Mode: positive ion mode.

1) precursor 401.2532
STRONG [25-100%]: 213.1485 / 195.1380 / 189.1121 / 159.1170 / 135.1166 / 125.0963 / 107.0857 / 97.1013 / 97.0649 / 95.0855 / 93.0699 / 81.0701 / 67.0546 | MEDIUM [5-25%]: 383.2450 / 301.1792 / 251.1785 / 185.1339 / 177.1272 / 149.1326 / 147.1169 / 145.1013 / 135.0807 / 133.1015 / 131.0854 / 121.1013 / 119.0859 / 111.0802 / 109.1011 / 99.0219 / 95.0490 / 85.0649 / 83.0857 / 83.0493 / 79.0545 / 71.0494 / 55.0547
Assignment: Fragment formulas: 213.1485 C12H21O3+, 195.1380 C12H19O2+, 159.1170 C12H15+, 125.0963 C8H13O+, 97.0649 C6H9O+, 81.0701 C6H9+. Likely formula C21H36O7 ([M+H]+, ion C21H37O7+). Confidence 0.85. RT 4.3 min.

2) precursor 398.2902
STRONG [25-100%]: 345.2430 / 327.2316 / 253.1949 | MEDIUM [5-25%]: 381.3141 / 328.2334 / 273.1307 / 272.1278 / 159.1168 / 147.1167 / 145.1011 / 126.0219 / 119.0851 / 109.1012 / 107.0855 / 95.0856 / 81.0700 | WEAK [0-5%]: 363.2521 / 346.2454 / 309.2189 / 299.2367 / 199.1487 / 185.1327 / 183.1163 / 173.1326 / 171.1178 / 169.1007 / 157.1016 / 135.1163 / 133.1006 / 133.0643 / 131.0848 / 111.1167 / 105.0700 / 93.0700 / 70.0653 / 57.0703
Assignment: Likely formula C22H36O5 ([M+NH4]+, ion C22H40NO5+). Likely class: Steroids and steroid derivatives. Confidence 0.94. RT 4.5 min.
Possible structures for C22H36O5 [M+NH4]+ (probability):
Bisnorcholic acid, CC(C(=O)O)C1CCC2C3C(O)CC4CC(O)CCC4(C)C3CC(O)C12C, p=40%
Dinoravicholic acid, CC(C(=O)O)C1C(O)CC2C3C(O)CC4CC(O)CCC4(C)C3CCC21C, p=8%
Dinorhyocholic acid, CC(C(=O)O)C1CCC2C3C(O)C(O)C4CC(O)CCC4(C)C3CCC12C, p=5%
none of these, p=47%

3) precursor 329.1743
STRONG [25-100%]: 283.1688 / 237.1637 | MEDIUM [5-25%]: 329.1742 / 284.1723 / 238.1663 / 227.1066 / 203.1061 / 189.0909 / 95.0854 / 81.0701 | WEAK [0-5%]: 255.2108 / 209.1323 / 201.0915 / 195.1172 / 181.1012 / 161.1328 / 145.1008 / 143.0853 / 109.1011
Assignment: Fragment formulas: 283.1688 C19H23O2+, 237.1637 C18H21+. Level 3: related to the [M+H]+ ion of Gibberellin A12, C=C1CC23CC1CCC2C1(C)CCCC(C)(C(=O)O)C1C3C(=O)O, with -H4 (-4.0313 Da). (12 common, 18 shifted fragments) That gives C20H24O4 ([M+H]+). Suggests four fewer hydrogens (two more double bonds or rings). The link is tentative. RT 4.6 min.

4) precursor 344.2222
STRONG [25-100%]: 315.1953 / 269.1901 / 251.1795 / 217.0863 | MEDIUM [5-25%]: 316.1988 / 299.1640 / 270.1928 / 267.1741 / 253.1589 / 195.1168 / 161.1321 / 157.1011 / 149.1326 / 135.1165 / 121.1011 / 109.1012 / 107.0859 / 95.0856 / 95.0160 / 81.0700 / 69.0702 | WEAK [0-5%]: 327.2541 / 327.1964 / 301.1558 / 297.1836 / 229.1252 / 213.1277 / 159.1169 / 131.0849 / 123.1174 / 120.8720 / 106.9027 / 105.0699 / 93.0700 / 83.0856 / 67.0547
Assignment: Main product ions: 269.1901 C19H25O+, 217.0863 C13H13O3+. Tentative composition C21H30NO3+. Confidence 0.78. RT 4.6 min.

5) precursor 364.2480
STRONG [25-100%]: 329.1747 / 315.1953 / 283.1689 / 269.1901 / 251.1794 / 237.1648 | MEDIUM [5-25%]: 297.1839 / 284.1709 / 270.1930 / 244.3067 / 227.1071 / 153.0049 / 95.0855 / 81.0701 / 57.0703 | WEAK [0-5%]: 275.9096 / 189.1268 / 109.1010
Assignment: Fragment formulas: 315.1953 C20H27O3+, 283.1689 C19H23O2+, 269.1901 C19H25O+, 251.1794 C19H23+. Composition C21H34NO4+; not identified further. Likely class: Prenol lipids. Confidence 0.99. RT 4.6 min.

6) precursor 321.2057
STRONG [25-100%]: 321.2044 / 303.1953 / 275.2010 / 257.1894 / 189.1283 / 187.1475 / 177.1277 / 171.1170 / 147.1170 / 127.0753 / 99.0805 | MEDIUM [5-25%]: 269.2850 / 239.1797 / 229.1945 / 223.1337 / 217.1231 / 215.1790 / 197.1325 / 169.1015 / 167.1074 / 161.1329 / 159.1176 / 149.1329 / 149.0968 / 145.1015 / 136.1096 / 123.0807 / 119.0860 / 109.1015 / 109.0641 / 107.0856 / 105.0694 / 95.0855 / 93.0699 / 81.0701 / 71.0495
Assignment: Likely formula C19H28O4 ([M+H]+, ion C19H29O4+). Confidence 0.71. RT 4.7 min.

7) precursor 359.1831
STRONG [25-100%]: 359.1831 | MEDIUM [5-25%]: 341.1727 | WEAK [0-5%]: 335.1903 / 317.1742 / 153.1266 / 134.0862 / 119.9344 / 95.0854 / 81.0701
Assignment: Likely formula C19H28O5 ([M+Na]+, ion C19H28NaO5+). Confidence 0.91. RT 4.9 min.

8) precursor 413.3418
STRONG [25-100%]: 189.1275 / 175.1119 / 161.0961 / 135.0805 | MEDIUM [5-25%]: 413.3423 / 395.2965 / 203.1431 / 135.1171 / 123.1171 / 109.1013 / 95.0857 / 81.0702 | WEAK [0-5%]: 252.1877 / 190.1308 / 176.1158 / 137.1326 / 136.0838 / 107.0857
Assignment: Composition C28H45O2+; not identified further. Likely class: Prenol lipids. Confidence 0.97. RT 5.4 min.

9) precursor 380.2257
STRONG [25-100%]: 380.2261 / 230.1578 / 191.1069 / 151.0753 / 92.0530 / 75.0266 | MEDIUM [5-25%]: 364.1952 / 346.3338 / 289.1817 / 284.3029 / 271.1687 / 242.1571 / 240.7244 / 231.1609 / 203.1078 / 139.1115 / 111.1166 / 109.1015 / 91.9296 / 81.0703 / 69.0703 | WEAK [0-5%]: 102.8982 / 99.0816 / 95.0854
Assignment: Likely formula C21H33NO3S ([M+H]+, ion C21H34NO3S+). Likely class: Benzopyrans. Confidence 0.97. RT 5.4 min.
Possible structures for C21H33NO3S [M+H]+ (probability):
CSCCNC(=O)C(C)CCCC1(C)CCc2cc(O)c(C)c(C)c2O1 (in silico), p=21%
none of these, p=79%

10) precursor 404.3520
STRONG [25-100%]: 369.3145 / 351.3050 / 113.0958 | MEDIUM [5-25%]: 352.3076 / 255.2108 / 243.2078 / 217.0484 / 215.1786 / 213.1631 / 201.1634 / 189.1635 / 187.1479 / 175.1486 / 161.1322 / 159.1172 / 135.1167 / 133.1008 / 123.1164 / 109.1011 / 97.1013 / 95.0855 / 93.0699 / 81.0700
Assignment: Tentative composition C26H46NO2+. Likely class: Steroids and steroid derivatives. Confidence 0.78. RT 5.6 min.
Possible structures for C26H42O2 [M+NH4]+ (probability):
CCC(=O)CCC(C)C1CCC2C3CC=C4CC(O)CCC4(C)C3CCC12C, p=35%
CC(C)C(=O)CCCC1CCC2C3CC=C4CC(O)CCC4(C)C3CCC12C, p=5%
CC(=O)CCC(C)C1CCC2C3CC=C4CC(C)(O)CCC4(C)C3CCC12C, p=5%
none of these, p=55%

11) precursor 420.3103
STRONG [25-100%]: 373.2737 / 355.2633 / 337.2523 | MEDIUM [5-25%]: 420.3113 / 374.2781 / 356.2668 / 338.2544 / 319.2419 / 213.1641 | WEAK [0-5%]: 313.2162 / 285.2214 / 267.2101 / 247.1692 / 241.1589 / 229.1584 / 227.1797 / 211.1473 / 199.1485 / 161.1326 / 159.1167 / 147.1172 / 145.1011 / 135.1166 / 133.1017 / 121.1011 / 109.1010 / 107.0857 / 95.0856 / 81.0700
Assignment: Peaks explained: 373.2737 C24H37O3+, 355.2633 C24H35O2+, 337.2523 C24H33O+, 319.2419 C24H31+. Composition C25H42NO4+; not identified further. Likely class: Steroids and steroid derivatives. Confidence 1.00. RT 5.8 min.

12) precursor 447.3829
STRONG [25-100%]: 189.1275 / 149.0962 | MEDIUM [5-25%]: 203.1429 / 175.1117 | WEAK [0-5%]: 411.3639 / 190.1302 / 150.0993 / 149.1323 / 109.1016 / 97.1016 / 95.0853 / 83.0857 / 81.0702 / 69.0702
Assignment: Fragments: 411.3639 C29H47O+, 203.1429 C14H19O+, 189.1275 C13H17O+, 175.1117 C12H15O+, 149.0962 C10H13O+. Composition C29H51O3+; not identified further. Likely class: Prenol lipids. Confidence 1.00. RT 6.2 min.

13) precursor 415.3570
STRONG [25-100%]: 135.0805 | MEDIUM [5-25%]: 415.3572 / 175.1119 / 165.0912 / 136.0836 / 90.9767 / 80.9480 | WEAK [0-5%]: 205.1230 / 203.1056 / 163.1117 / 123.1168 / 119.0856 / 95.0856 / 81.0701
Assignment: Fragment formulas: 175.1119 C12H15O+, 165.0912 C10H13O2+, 135.0805 C9H11O+. Composition C28H47O2+; not identified further. Confidence 0.91. RT 6.6 min.

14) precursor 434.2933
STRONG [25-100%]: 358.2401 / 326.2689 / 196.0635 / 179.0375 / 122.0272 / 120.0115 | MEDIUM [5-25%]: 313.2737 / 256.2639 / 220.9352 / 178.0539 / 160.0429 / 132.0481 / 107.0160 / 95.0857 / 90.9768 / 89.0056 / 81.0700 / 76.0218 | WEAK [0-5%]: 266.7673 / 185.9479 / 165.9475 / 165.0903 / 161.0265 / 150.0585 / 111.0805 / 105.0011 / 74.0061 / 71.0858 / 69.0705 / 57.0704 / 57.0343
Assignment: Fragment formulas: 196.0635 C6H14NO4S+, 179.0375 C6H11O4S+, 122.0272 C3H8NO2S+. Likely formula C22H43NO5S ([M+H]+, ion C22H44NO5S+). Likely class: Carboxylic acids and derivatives. Confidence 0.98. RT 6.7 min.
Possible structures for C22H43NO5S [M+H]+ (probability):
CCCCCCCCCCCCCCCC(=O)NC(CSCC(O)CO)C(=O)O, p=50%
CCCCCCCCCCCCCCCC(=O)NC(CSC(CO)CO)C(=O)O, p=9%
none of these, p=41%

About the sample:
Organism: Mus musculus
Instrument: Q Exactive
Preparation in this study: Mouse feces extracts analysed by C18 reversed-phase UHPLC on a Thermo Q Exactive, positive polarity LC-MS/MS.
Material: feces
Medium: low-fat diet
Genotype: Fpr1 knockout
Title: SEED - Fpr1
